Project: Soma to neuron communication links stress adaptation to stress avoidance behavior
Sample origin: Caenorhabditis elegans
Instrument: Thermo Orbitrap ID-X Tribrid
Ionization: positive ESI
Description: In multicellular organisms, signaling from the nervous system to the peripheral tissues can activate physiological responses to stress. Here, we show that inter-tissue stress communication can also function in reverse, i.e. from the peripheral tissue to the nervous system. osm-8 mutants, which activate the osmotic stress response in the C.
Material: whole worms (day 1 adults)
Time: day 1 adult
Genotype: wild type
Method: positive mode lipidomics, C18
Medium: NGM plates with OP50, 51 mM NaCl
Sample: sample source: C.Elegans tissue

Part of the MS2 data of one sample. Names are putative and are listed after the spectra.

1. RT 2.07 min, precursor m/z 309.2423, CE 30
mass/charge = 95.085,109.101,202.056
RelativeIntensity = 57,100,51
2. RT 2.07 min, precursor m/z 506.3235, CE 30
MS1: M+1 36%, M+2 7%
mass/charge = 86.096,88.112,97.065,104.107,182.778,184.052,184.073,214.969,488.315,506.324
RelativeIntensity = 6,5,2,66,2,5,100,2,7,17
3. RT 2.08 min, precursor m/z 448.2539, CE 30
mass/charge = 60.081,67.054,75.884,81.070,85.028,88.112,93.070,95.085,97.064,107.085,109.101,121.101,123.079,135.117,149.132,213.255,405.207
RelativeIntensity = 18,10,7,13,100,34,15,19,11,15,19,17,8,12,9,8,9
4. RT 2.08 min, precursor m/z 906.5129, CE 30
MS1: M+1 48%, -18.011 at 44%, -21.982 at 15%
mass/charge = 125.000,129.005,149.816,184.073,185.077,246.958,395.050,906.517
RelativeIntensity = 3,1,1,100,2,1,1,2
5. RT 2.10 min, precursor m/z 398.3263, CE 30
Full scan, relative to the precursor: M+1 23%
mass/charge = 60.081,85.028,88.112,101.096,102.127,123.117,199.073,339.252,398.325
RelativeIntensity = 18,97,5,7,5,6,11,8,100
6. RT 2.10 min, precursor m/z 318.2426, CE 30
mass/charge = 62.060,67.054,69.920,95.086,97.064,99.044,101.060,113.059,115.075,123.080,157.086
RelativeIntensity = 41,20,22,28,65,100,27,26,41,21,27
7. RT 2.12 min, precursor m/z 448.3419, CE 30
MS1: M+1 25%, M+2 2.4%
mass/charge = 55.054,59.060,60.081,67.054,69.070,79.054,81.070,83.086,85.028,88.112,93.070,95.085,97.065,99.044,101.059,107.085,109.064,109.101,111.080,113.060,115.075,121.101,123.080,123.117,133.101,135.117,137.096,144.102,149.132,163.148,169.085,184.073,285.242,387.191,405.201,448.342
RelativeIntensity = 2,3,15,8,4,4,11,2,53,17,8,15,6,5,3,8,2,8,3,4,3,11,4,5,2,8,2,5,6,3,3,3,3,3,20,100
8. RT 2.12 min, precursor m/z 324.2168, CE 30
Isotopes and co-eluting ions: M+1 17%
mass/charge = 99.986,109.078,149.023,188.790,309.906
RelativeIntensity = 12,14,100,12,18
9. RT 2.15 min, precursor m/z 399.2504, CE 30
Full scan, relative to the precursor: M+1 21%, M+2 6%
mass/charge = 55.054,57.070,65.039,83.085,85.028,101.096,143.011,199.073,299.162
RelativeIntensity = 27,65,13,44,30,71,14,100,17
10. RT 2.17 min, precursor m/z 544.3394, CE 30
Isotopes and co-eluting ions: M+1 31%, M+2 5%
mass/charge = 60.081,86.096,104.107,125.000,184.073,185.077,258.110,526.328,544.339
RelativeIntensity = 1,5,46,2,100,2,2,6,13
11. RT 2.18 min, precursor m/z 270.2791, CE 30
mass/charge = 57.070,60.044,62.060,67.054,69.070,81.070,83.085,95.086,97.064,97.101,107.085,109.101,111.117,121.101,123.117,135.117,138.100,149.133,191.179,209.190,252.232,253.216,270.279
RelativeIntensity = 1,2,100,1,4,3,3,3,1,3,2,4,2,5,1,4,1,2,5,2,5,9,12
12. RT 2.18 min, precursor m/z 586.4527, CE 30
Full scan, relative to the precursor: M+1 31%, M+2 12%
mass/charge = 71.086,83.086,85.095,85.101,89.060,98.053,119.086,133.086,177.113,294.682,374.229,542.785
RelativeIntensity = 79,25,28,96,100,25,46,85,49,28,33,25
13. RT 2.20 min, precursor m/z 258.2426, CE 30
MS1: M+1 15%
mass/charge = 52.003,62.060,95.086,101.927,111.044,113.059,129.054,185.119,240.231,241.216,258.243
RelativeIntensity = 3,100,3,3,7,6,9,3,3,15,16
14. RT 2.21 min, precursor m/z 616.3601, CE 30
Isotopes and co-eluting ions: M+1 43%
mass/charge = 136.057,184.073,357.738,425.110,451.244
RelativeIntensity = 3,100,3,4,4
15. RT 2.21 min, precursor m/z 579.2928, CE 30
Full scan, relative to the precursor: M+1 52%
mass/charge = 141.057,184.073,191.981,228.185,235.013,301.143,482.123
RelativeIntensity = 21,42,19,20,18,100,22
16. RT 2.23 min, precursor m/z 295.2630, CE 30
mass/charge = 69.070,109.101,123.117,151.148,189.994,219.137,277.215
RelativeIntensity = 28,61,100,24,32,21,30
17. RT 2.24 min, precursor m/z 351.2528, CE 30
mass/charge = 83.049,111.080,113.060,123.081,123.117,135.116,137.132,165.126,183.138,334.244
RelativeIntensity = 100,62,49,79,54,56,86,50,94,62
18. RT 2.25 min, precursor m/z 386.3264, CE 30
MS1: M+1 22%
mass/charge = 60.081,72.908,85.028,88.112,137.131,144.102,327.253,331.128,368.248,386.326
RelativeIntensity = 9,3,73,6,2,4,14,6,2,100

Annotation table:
1 (309.2423): The ion is C19H33O3+.
Fragment ions: 95.085 = C7H11+; 109.101 = C8H13+
2 (506.3235): lysophosphatidylcholine; LPC 17:2; C25H48NO7P; [M+H]+. The chain is known only by its carbons and double bonds.
Fragment ions: 86.096 = C5H12N+; 88.112 = C5H14N+; 104.107 = C5H14NO+; 184.073 = C5H15NO4P+; 506.324 = precursor
3 (448.2539): The ion is C21H38NO9+.
Fragment ions: 60.081 = C3H10N+; 67.054 = C5H7+; 81.070 = C6H9+; 85.028 = C4H5O2+; 88.112 = C5H14N+; 93.070 = C7H9+; 95.085 = C7H11+; 97.064 = C6H9O+; 107.085 = C8H11+; 109.101 = C8H13+; 121.101 = C9H13+; 135.117 = C10H15+; 149.132 = C11H17+
4 (906.5129): Unknown.
5 (398.3263): Lipid: CAR 16:1 (C23H43NO4, [M+H]+). Double-bond position and branching are not determined.
Fragment ions: 60.081 = C3H10N+; 85.028 = C4H5O2+; 88.112 = C5H14N+; 101.096 = C6H13O+; 102.127 = C6H16N+; 123.117 = C9H15+; 339.252 = C20H35O4+ loss of C3H9N; 398.325 = precursor
6 (318.2426): The ion is C20H32NO2+.
Fragment ions: 62.060 = C2H8NO+; 67.054 = C5H7+; 95.086 = C7H11+; 97.064 = C6H9O+; 99.044 = C5H7O2+; 101.060 = C5H9O2+; 113.059 = C6H9O2+; 115.075 = C6H11O2+; 123.080 = C8H11O+
Candidates for C20H28O2 [M+NH4]+, with the chance of each: Methandrostenolone, CC12C=CC(=O)C=C1CCC1C2CCC2(C)C1CCC2(C)O: 8%; not listed: 92%
7 (448.3419): The ion is C27H46NO4+. Likely class: Fatty Acyls.
Fragment ions: 55.054 = C4H7+; 60.081 = C3H10N+; 67.054 = C5H7+; 69.070 = C5H9+; 79.054 = C6H7+; 81.070 = C6H9+; 85.028 = C4H5O2+; 88.112 = C5H14N+; 93.070 = C7H9+; 95.085 = C7H11+; 97.065 = C6H9O+; 99.044 = C5H7O2+; 101.059 = C5H9O2+; 107.085 = C8H11+; 109.101 = C8H13+; 111.080 = C7H11O+; 113.060 = C6H9O2+; 115.075 = C6H11O2+; 121.101 = C9H13+; 123.080 = C8H11O+; 123.117 = C9H15+; 133.101 = C10H13+; 135.117 = C10H15+; 144.102 = C7H14NO2+; 149.132 = C11H17+; 163.148 = C12H19+; 169.085 = C9H13O3+; 285.242 = C17H33O3+; 448.342 = precursor
8 (324.2168): The ion is C18H30NO4+. Likely class: Benzene and substituted derivatives.
Fragment ions: 149.023 = C8H5O3+
9 (399.2504): C18H39O7P, seen as [M+H]+; assigned to Tri(butoxyethyl)phosphate, CCCCOCCOP(=O)(OCCOCCCC)OCCOCCCC. Likely class: Organic phosphoric acids and derivatives.
Fragment ions: 55.054 = C4H7+; 57.070 = C4H9+ from *CCCC; 65.039 = C5H5+; 83.085 = C6H11+; 85.028 = C4H5O2+; 101.096 = C6H13O+ from *CCOCCCC; 143.011 = C2H8O5P+; 199.073 = C6H16O5P+; 299.162 = C12H28O6P+ from *OP(=O)(OCCOCCCC)OCCOCCCC
Candidates for C18H39O7P [M+H]+, with the chance of each: Tri(butoxyethyl)phosphate, CCCCOCCOP(=O)(OCCOCCCC)OCCOCCCC: 95%; not listed: 5%
10 (544.3394): Fragments are those of a lysophosphatidylcholine. Mass fits LPC 20:4, C28H50NO7P, as [M+H]+.
Fragment ions: 86.096 = C5H12N+; 104.107 = C5H14NO+; 184.073 = C5H15NO4P+; 526.328 = C28H49NO6P+ loss of H2O; 544.339 = precursor
11 (270.2791): The ion is C17H36NO+.
Fragment ions: 62.060 = C2H8NO+; 121.101 = C9H13+; 270.279 = precursor
Candidates for C17H35NO [M+H]+, with the chance of each: 2-(pentadec-1-enylamino)ethanol, CCCCCCCCCCCCCC=CNCCO: 18%; not listed: 82%
12 (586.4527): Ion C29H64NO10+, likely [M+NH4]+ of C29H60O10; structure open. Likely class: Organooxygen compounds.
Fragment ions: 71.086 = C5H11+; 83.086 = C6H11+; 85.101 = C6H13+; 89.060 = C4H9O2+; 119.086 = C9H11+; 133.086 = C6H13O3+
Candidates for C29H60O10 [M+NH4]+, with the chance of each: CCCCCCCCCCCOCCOCCOCCOCCOCCOCCOCCOCCOCCO: 50%; not listed: 50%
13 (258.2426): N-acylethanolamine; NAE 13:0; C15H31NO2; [M+H]+. The spectrum gives chain length, not branching or attachment site.
Fragment ions: 62.060 = C2H8NO+; 113.059 = C6H9O2+; 241.216 = C15H29O2+ loss of NH3; 258.243 = precursor
14 (616.3601): No confident match or formula.
15 (579.2928): No annotation.
16 (295.2630): The ion is C19H35O2+.
Fragment ions: 69.070 = C5H9+; 109.101 = C8H13+; 123.117 = C9H15+; 151.148 = C11H19+
Candidates for C19H34O2 [M+H]+, with the chance of each: [(10Z,12Z)-9-methylhexadeca-10,12-dienyl] acetate, CCCC=CC=CC(C)CCCCCCCCOC(C)=O: 26%; methyl (2E,4E,6S)-4,6-dimethylhexadeca-2,4-dienoate, CCCCCCCCCCC(C)C=C(C)C=CC(=O)OC: 5%; not listed: 69%
17 (351.2528): The ion is C21H35O4+.
Fragment ions: 83.049 = C5H7O+; 111.080 = C7H11O+; 113.060 = C6H9O2+; 123.081 = C8H11O+; 123.117 = C9H15+; 135.116 = C10H15+; 137.132 = C10H17+; 165.126 = C11H17O+; 183.138 = C11H19O2+
Candidates for C21H34O4 [M+H]+, with the chance of each: CCC1OC(=O)C(C)=CC(C)C(O)C(C)CC(C)C(=O)C(C)=CC1C: 32%; not listed: 68%
18 (386.3264): acylcarnitine; CAR 15:0; C22H43NO4; [M+H]+. The spectrum gives chain length, not branching or attachment site.
Fragment ions: 60.081 = C3H10N+; 85.028 = C4H5O2+; 88.112 = C5H14N+; 144.102 = C7H14NO2+; 327.253 = C19H35O4+ loss of C3H9N; 386.326 = precursor
